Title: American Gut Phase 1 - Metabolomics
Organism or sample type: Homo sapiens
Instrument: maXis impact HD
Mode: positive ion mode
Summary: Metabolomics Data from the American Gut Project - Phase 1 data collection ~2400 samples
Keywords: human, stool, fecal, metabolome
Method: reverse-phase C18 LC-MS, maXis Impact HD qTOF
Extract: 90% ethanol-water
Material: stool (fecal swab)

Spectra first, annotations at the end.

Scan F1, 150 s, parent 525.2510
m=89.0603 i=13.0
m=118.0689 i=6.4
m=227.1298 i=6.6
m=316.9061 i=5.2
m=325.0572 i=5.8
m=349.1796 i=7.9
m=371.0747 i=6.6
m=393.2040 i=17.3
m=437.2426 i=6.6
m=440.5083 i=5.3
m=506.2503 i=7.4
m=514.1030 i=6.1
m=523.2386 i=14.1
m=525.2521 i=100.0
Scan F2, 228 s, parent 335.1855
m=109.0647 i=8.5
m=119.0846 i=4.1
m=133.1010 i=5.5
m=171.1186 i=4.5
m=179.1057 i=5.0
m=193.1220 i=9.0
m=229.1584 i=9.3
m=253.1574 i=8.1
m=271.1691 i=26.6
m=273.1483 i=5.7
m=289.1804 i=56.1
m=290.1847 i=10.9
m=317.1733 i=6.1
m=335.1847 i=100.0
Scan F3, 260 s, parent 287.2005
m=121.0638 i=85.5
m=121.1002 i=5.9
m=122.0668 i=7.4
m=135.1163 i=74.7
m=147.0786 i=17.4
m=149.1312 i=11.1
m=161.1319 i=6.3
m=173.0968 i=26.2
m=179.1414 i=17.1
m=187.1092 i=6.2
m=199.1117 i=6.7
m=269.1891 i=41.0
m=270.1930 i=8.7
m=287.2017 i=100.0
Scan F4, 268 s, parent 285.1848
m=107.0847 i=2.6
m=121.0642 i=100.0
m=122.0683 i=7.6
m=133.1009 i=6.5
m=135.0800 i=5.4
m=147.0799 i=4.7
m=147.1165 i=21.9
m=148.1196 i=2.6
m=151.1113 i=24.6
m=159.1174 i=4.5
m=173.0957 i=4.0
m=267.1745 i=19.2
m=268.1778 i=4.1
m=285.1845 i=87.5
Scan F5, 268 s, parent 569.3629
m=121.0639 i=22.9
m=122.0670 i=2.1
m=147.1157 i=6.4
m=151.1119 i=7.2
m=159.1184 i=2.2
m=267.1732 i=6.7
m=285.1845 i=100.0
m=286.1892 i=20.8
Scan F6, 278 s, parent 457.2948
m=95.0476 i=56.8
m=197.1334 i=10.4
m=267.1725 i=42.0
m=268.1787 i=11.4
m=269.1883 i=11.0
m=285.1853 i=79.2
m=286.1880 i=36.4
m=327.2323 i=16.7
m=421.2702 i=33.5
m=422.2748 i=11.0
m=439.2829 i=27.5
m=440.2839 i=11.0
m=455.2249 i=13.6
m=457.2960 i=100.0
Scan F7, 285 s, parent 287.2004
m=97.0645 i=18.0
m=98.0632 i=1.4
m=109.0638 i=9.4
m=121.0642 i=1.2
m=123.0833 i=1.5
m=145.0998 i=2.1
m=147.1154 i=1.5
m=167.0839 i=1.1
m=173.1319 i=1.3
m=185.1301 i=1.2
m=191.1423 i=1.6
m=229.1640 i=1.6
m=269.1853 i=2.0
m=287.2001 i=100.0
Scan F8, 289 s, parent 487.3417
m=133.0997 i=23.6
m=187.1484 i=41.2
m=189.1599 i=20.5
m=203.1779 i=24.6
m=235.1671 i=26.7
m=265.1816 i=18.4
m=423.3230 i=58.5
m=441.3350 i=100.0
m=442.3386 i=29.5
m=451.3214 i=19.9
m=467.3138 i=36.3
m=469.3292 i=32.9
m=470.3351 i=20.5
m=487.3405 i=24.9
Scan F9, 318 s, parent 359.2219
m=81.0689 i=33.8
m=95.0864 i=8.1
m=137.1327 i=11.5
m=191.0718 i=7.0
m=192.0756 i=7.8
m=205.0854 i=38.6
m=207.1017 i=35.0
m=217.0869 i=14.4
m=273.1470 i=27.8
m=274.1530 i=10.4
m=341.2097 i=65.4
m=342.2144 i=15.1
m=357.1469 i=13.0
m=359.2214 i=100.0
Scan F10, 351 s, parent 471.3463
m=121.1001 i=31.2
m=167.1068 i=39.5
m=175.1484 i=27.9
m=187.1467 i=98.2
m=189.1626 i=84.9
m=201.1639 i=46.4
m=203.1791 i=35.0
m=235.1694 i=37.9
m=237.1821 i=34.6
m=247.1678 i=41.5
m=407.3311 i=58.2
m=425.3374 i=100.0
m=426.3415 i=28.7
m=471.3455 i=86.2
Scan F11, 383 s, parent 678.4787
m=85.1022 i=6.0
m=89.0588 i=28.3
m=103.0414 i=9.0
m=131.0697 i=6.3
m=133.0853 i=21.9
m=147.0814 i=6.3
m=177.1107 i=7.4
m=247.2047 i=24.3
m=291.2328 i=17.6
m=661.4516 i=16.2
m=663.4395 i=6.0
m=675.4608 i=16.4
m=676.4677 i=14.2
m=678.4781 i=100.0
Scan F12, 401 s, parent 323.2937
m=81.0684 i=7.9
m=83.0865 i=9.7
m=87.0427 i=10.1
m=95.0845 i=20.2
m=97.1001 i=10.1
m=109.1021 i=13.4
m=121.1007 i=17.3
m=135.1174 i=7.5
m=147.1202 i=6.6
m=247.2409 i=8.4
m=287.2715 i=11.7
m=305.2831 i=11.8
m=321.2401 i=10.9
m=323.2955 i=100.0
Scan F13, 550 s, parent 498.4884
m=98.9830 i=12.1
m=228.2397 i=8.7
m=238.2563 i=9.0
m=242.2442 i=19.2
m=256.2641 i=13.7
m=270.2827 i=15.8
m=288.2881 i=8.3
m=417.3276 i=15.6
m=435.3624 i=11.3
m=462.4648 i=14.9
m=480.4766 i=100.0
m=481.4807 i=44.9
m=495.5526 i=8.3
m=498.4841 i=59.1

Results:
F1 (525.2510): Level 4: C26H30F2N8O2 | [M+H]+.
Peak formulas, by exact mass: 325.0572 = C13H6FN8O2+; 349.1796 = C21H22FN4+; 393.2040 = C21H25N6O2+; 437.2426 = C24H30FN6O+ (loss of C2HFN2O); 506.2503 = C26H31FN8O2+•; 525.2521 = C26H31F2N8O2+ (precursor)
F2 (335.1855): Ion formula C19H27O5+; adduct and structure open. Estimated probability 1.00.
Peak formulas, by exact mass: 109.0647 = C7H9O+; 119.0846 = C9H11+; 133.1010 = C10H13+; 179.1057 = C11H15O2+; 193.1220 = C12H17O2+; 229.1584 = C16H21O+; 253.1574 = C18H21O+ (loss of CH6O4); 271.1691 = C18H23O2+ (loss of CH2O2 + H2O); 273.1483 = C17H21O3+ (loss of C2H6O2); 289.1804 = C18H25O3+ (loss of CH2O2); 317.1733 = C19H25O4+ (loss of H2O); 335.1847 = C19H27O5+ (precursor)
F3 (287.2005): Ion formula C19H27O2+; adduct and structure open. Estimated probability 1.00.
Peak formulas, by exact mass: 121.0638 = C8H9O+; 121.1002 = C9H13+; 135.1163 = C10H15+; 149.1312 = C11H17+; 161.1319 = C12H17+; 179.1414 = C12H19O+; 199.1117 = C14H15O+ (loss of C5H12O); 269.1891 = C19H25O+ (loss of H2O); 287.2017 = C19H27O2+ (precursor)
F4 (285.1848): Androsta-1,4-Dien-3,17-Dione, C19H24O2, [M+H]+, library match (level 2). SMILES CC12C=CC(=O)C=C1CCC1C2CCC2(C)C(=O)CCC12.
Peak formulas, by exact mass: 107.0847 = C8H11+; 121.0642 = C8H9O+; 133.1009 = C10H13+; 135.0800 = C9H11O+; 147.0799 = C10H11O+; 147.1165 = C11H15+; 151.1113 = C10H15O+; 173.0957 = C12H13O+; 267.1745 = C19H23O+ (loss of H2O); 285.1845 = C19H25O2+ (precursor)
F5 (569.3629): Ion formula C38H49O4+; adduct and structure open. Likely class: Steroids and steroid derivatives.
Peak formulas, by exact mass: 121.0639 = C8H9O+; 147.1157 = C11H15+; 151.1119 = C10H15O+; 267.1732 = C19H23O+; 285.1845 = C19H25O2+
F6 (457.2948): Ion formula C28H41O5+; adduct and structure open.
Peak formulas, by exact mass: 267.1725 = C19H23O+; 269.1883 = C19H25O+; 285.1853 = C19H25O2+; 327.2323 = C22H31O2+; 421.2702 = C28H37O3+ (loss of 2 H2O); 439.2829 = C28H39O4+ (loss of H2O); 457.2960 = C28H41O5+ (precursor)
F7 (287.2004): Ion formula C19H27O2+; adduct and structure open. Likely class: Steroids and steroid derivatives.
Structure candidates, most likely first: 4-Androstene-3,17-dione, CC12CCC3C(CCC4=CC(=O)CCC43C)C1CCC2=O as [M+H]+: 0.25; 11beta,17beta-dihydroxyandrost-4-ene-3-one, CC12CCC(=O)C=C1CCC1C2C(O)CC2(C)C(O)CCC12 as [M+H-H2O]+: 0.08; CC1C(=O)CCC2C1CC1C2CCC2=CC(=O)CCC21C as [M+H]+: 0.07; none of these: 0.60
Peak formulas, by exact mass: 97.0645 = C6H9O+; 109.0638 = C7H9O+; 121.0642 = C8H9O+; 145.0998 = C11H13+; 147.1154 = C11H15+; 173.1319 = C13H17+; 191.1423 = C13H19O+ (loss of C6H8O); 287.2001 = C19H27O2+ (precursor)
F8 (487.3417): Ion formula C30H47O5+; adduct and structure open. Estimated probability 0.99.
Peak formulas, by exact mass: 187.1484 = C14H19+; 203.1779 = C15H23+; 235.1671 = C15H23O2+; 423.3230 = C29H43O2+ (loss of CH2O2 + H2O); 441.3350 = C29H45O3+ (loss of CH2O2); 451.3214 = C30H43O3+ (loss of 2 H2O); 469.3292 = C30H45O4+ (loss of H2O); 470.3351 = C30H46O4+•; 487.3405 = C30H47O5+ (precursor)
F9 (359.2219): Ion C22H31O4+, likely [M+H]+ of C22H30O4; structure open. Estimated probability 0.93.
Structure candidates for C22H30O4 [M+H]+, most likely first: Cannabidiolic acid, C=C(C)C1CCC(C)=CC1c1c(O)cc(CCCCC)c(C(=O)O)c1O: 0.11; delta(9)-Tetrahydrocannabinolic acid, CCCCCc1cc2c(c(O)c1C(=O)O)C1C=C(C)CCC1C(C)(C)O2: 0.08; Thca-b, CCCCCc1cc(O)c2c(c1C(=O)O)OC(C)(C)C1CCC(C)=CC21: 0.03; none of these: 0.78
Peak formulas, by exact mass: 81.0689 = C6H9+; 137.1327 = C10H17+; 205.0854 = C12H13O3+; 207.1017 = C12H15O3+; 273.1470 = C17H21O3+ (loss of C5H10O); 341.2097 = C22H29O3+ (loss of H2O); 359.2214 = C22H31O4+ (precursor)
F10 (471.3463): Ion formula C30H47O4+; adduct and structure open. Estimated probability 1.00.
Peak formulas, by exact mass: 121.1001 = C9H13+; 167.1068 = C10H15O2+; 175.1484 = C13H19+; 187.1467 = C14H19+; 189.1626 = C14H21+; 201.1639 = C15H21+; 203.1791 = C15H23+; 235.1694 = C15H23O2+; 247.1678 = C16H23O2+; 407.3311 = C29H43O+ (loss of CH2O2 + H2O); 425.3374 = C29H45O2+ (loss of CH2O2); 471.3455 = C30H47O4+ (precursor)
F11 (678.4787): Ion formula C35H68NO11+; adduct and structure open.
Peak formulas, by exact mass: 89.0588 = C4H9O2+; 131.0697 = C6H11O3+; 133.0853 = C6H13O3+; 177.1107 = C8H17O4+; 247.2047 = C17H27O+; 661.4516 = C35H65O11+ (loss of NH3); 678.4781 = C35H68NO11+ (precursor)
F12 (323.2937): Ion formula C21H39O2+; adduct and structure open. Estimated probability 0.99.
Peak formulas, by exact mass: 95.0845 = C7H11+; 97.1001 = C7H13+; 121.1007 = C9H13+; 247.2409 = C18H31+ (loss of C3H8O2); 287.2715 = C21H35+ (loss of 2 H2O); 305.2831 = C21H37O+ (loss of H2O); 323.2955 = C21H39O2+ (precursor)
F13 (498.4884): Ion formula C31H64NO3+; adduct and structure open.
Peak formulas, by exact mass: 256.2641 = C16H34NO+; 288.2881 = C17H38NO2+; 462.4648 = C31H60NO+ (loss of 2 H2O); 480.4766 = C31H62NO2+ (loss of H2O); 498.4841 = C31H64NO3+ (precursor)
